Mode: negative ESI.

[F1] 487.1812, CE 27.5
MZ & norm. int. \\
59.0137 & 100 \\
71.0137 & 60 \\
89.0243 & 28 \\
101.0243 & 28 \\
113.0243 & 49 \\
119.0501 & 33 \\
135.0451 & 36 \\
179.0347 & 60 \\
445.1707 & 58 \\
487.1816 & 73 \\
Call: Ion C22H31O12-, likely [M-H]- of C22H32O12; structure open. (p = 0.95).
Ranked candidates for C22H32O12 [M-H]-: 0.13 CC(=O)OC1C(O)C(CO)OC(OCCc2ccc(O)cc2)C1OC1OC(C)C(O)C(O)C1O (in silico); 0.87 other

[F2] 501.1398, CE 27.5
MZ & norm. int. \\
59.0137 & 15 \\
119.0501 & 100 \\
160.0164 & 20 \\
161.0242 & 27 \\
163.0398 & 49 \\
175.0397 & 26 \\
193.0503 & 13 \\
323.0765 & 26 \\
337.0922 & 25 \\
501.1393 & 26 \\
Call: Composition C25H25O11-; not identified further. (p = 1.00).

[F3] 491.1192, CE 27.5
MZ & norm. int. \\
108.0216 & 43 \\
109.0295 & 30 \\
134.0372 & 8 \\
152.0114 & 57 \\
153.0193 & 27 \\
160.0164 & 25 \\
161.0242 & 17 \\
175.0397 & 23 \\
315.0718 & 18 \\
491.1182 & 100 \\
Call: Composition C23H23O12-; not identified further. Likely class: Organooxygen compounds. (p = 1.00).

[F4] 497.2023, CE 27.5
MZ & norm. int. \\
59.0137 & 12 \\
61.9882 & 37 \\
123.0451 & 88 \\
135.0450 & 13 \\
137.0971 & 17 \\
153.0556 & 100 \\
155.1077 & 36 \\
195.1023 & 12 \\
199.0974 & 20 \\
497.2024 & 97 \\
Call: Composition C24H33O11-; not identified further. (p = 0.99).

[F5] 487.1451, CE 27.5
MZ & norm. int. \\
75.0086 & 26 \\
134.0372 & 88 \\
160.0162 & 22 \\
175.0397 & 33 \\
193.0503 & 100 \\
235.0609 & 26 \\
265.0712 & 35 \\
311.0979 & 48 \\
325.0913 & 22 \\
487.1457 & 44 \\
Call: Ion C21H27O13-, likely [M-H]- of C21H28O13; structure open. (p = 0.99).

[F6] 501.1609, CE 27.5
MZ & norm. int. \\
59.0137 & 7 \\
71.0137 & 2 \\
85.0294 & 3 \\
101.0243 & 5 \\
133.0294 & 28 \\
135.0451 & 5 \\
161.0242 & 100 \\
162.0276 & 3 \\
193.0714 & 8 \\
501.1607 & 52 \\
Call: Ion C22H29O13-, likely [M-H]- of C22H30O13; structure open. (p = 0.93).

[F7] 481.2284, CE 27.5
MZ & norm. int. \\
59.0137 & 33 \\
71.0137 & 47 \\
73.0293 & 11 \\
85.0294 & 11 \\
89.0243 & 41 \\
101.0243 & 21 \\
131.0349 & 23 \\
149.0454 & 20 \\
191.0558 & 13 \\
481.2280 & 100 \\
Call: Ion C21H37O12-, likely [M-H]- of C21H38O12; structure open. (p = 0.94).

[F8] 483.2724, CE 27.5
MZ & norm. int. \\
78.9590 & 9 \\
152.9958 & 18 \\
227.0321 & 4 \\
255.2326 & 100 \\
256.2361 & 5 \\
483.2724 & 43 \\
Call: [M-H]- of LPG 16:0, C22H45O9P (rule-based lipid annotation). Branching and the place of the chain on the backbone are not determined.

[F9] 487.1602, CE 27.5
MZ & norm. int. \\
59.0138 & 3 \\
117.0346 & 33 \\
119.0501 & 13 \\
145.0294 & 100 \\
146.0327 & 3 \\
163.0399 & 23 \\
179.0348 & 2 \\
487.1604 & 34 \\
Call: Ion C25H27O10-, likely [M-H]- of C25H28O10; structure open. (p = 0.98).

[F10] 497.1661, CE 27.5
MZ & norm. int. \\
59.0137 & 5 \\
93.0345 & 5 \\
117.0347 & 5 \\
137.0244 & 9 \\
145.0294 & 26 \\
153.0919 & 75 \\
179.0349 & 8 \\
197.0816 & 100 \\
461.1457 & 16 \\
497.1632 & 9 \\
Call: Ion C23H29O12-, likely [M-H]- of C23H30O12; structure open. (p = 0.97).

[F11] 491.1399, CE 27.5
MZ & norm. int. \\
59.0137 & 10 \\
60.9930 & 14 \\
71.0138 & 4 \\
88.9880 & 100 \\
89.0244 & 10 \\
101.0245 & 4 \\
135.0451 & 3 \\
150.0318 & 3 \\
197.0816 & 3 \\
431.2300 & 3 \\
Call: Composition C20H27O14-; not identified further. (p = 0.98).

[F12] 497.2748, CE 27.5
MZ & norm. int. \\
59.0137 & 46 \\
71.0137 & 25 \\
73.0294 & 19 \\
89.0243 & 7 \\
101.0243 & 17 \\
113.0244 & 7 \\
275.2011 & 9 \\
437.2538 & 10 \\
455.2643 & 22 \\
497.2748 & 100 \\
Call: Composition C26H41O9-; not identified further. (p = 0.98).

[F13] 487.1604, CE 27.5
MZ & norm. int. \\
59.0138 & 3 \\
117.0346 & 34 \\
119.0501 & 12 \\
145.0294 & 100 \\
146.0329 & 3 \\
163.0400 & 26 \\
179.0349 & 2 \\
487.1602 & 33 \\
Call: Ion C25H27O10-, likely [M-H]- of C25H28O10; structure open. (p = 0.98).

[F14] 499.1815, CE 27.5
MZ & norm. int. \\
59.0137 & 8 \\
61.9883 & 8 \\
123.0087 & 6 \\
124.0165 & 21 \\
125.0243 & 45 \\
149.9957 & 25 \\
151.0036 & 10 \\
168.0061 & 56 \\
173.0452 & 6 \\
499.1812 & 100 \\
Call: Composition C23H31O12-; not identified further. (p = 1.00).

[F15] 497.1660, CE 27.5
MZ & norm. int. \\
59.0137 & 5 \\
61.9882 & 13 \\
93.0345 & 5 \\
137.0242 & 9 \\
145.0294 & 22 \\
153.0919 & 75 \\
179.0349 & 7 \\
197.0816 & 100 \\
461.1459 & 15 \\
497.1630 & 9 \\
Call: Composition C23H29O12-; not identified further. (p = 0.97).

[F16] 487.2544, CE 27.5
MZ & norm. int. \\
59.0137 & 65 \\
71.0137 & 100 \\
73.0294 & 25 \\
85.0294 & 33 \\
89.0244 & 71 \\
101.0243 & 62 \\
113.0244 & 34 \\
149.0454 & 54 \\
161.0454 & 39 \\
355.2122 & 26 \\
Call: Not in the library, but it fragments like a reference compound (CC1(C)C2CC=C(COC3OC(COC4OCC(O)(CO)C4O)C(O)C(O)C3O)C1C2) offset by +42.0470 = +C3H6. That gives C24H40O10 ([M-H]-).

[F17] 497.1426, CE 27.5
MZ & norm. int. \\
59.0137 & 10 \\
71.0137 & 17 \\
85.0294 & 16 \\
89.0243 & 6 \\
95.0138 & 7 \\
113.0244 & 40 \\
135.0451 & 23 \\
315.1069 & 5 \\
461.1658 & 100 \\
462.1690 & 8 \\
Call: Putatively Verbasoside (C20H30O12, [M+Cl]-): CC1OC(OC2C(O)C(CO)OC(OCCc3ccc(O)c(O)c3)C2O)C(O)C(O)C1O A positional isomer or stereoisomer could give the same spectrum.

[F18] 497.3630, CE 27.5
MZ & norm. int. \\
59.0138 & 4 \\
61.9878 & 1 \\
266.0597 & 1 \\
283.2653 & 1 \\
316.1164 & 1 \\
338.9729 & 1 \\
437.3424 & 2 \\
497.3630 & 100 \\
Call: Composition C32H49O4-; not identified further. (p = 0.97).

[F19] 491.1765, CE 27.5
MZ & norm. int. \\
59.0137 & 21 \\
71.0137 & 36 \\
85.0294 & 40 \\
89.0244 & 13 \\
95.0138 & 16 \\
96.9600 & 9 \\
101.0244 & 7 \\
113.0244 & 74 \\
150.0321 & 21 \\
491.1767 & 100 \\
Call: Ion C21H31O13-, likely [M-H]- of C21H32O13; structure open. (p = 0.98).

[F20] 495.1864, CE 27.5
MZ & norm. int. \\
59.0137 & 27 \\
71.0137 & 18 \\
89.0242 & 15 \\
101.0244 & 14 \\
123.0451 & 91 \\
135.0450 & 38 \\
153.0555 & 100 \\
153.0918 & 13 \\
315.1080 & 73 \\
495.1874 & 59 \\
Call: Ion C24H31O11-, likely [M-H]- of C24H32O11; structure open. Likely class: Saccharolipids. (p = 0.97).

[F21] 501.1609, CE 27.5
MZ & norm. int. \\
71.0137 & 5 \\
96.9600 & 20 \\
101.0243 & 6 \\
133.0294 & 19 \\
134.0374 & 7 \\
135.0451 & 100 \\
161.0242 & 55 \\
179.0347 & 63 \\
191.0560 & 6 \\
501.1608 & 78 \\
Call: Ion C22H29O13-, likely [M-H]- of C22H30O13; structure open. (p = 0.91).

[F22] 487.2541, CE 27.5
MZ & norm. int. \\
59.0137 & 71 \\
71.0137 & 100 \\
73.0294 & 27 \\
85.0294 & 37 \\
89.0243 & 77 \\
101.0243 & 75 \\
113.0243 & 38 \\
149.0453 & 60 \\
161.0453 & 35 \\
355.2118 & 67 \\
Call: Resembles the [M-H]- spectrum of a known compound (CC1(C)C2CC=C(COC3OC(COC4OCC(O)(CO)C4O)C(O)C(O)C3O)C1C2, m/z 445.2079); the precursor differs by +C3H6. Ion C24H39O10-, neutral C24H40O10.

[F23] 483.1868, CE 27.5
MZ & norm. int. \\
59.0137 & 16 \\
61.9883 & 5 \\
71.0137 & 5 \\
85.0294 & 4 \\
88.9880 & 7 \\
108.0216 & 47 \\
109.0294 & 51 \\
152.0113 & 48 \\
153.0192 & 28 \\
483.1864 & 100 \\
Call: Composition C23H31O11-; not identified further. (p = 0.97).

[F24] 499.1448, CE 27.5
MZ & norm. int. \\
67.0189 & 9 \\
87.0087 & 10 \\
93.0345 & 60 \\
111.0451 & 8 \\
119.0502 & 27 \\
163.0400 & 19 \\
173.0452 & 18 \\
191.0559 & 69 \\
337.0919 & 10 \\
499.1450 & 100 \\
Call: Ion C22H27O13-, likely [M-H]- of C22H28O13; structure open. (p = 1.00).

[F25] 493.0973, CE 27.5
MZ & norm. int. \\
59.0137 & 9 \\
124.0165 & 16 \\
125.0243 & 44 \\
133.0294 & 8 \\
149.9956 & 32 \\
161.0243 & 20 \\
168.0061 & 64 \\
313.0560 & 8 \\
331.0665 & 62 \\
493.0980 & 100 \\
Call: Composition C22H21O13-; not identified further. (p = 0.98).

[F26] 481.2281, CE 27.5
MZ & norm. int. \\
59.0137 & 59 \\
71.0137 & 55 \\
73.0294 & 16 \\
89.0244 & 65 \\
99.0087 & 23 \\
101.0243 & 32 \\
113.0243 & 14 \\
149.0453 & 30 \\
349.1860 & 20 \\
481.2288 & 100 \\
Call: Ion C21H37O12-, likely [M-H]- of C21H38O12; structure open. (p = 0.96).

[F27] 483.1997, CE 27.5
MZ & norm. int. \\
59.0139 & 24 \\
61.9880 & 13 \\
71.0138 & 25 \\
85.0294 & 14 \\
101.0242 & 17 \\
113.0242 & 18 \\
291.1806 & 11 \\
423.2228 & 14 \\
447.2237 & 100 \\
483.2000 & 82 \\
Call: Composition C21H36ClO10-; not identified further. Likely class: Prenol lipids. (p = 0.99).

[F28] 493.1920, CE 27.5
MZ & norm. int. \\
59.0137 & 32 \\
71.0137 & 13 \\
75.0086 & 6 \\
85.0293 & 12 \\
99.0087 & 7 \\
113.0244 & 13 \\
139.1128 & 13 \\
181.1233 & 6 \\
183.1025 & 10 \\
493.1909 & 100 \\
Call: Ion C21H33O13-, likely [M-H]- of C21H34O13; structure open. (p = 0.98).

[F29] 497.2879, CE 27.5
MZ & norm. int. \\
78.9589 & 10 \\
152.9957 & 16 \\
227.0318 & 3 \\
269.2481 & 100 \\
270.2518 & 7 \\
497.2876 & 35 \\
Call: lysophosphatidylglycerol; LPG 17:0; C23H47O9P; [M-H]-.

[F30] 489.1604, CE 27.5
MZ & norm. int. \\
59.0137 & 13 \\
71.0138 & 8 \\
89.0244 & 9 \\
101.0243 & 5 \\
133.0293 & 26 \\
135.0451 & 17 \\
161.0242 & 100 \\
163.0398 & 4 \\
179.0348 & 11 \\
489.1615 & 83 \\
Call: Ion C21H29O13-, likely [M-H]- of C21H30O13; structure open. (p = 0.98).
Ranked candidates for C21H30O13 [M-H]-: 0.30 CC(O)C(O)C(O)C(O)COC1OC(COC(=O)C=Cc2ccc(O)c(O)c2)C(O)C(O)C1O; 0.70 other

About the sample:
Study organism: Osmanthus fragrans
Instrument: Q Exactive
Data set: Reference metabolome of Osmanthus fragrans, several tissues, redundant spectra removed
